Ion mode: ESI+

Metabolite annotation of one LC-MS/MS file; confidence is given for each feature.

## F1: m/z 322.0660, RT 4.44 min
**++++ (60-100%)** 184.0524 [C9H11ClNO+],212.0472 [C10H11ClNO2+]
**+++ (25-60%)** 322.0658 [precursor]
**++ (5-25%)** 152.0261 [C8H7ClN+],155.0257 [C8H8ClO+],183.0208 [C9H8ClO2+],185.0558,186.0494 [C12H10S+•],213.0506,214.0442 [C10H13ClNS+]
ID: Clopidogrel, C16H16ClNO2S, [M+H]+, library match (level 2). SMILES O(C)C(=O)C(c1ccccc1Cl)N1CCc2sccc2C1. Belongs to Organic acids and derivatives > Carboxylic acids and derivatives.

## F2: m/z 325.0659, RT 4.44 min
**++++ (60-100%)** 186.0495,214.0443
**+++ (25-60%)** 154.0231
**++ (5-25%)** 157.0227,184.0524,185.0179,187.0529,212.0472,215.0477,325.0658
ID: Unassigned.

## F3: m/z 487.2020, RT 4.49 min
**++++ (60-100%)** 352.1705
**+++ (25-60%)** 250.1024 [C17H13FN+],310.1235,353.1739
**++ (5-25%)** 108.0444 [C6H6NO+],292.1138 [C19H15FNO+],311.1273,378.1497,379.1534,487.2012 [precursor]
ID: Likely formula C29H27FN2O4 ([M+H]+, ion C29H28FN2O4+). (p = 0.95).
Possible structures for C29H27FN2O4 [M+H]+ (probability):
- CC(C)c1c(C(=O)Nc2ccc(O)cc2)c(-c2ccccc2)c(-c2ccc(F)cc2)n1CCC(=O)O (in silico) 22%
- none of these 78%

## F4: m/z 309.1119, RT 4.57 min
**++++ (60-100%)** 147.0441 [C9H7O2+]
**+++ (25-60%)** 225.0908 [C15H13O2+ (C4H4O2 lost)]
**++ (5-25%)** 107.0491 [C7H7O+],121.0649 [C8H9O+],131.0493 [C9H7O+],148.0474,226.0941,309.1118 [precursor]
**+ (0-5%)** 119.0492 [C8H7O+],189.0548 [C11H9O3+]
ID: Putatively Bisdemethoxycurcumin (C19H16O4, [M+H]+): O=C(C=Cc1ccc(O)cc1)CC(=O)C=Cc1ccc(O)cc1 The spectrum does not separate it from 5-hydroxy-1,7-bis(4-hydroxyphenyl)hepta-1,4,6-trien-3-one (O=C(C=Cc1ccc(O)cc1)C=C(O)C=Cc1ccc(O)cc1). (Phenylpropanoids and polyketides / Diarylheptanoids)

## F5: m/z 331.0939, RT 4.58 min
**++++ (60-100%)** 98.9841
**++ (5-25%)** 149.0596 [C9H9O2+],174.9919,176.9893,331.0935 [precursor]
**+ (0-5%)** 85.1011,86.0964,95.0854,128.9535,252.9967
ID: Likely formula C19H16O4 ([M+Na]+, ion C19H16NaO4+). Another ion of the same compound would help confirm this. (p = 0.90)

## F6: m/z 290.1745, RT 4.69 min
**++++ (60-100%)** 86.0964 [C5H12N+]
**+++ (25-60%)** 290.1747 [precursor]
**++ (5-25%)** 87.0997,112.0757 [C6H10NO+],161.0595 [C10H9O2+],168.1383 [C10H18NO+],205.0857 [C12H13O3+ (C5H11N lost)]
**+ (0-5%)** 169.0860
ID: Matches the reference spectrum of Tetrahydropiperine. Formula C17H23NO3, ion [M+H]+, structure O=C(CCCCc1ccc2c(c1)OCO2)N1CCCCC1. Belongs to Organoheterocyclic compounds > Benzodioxoles.
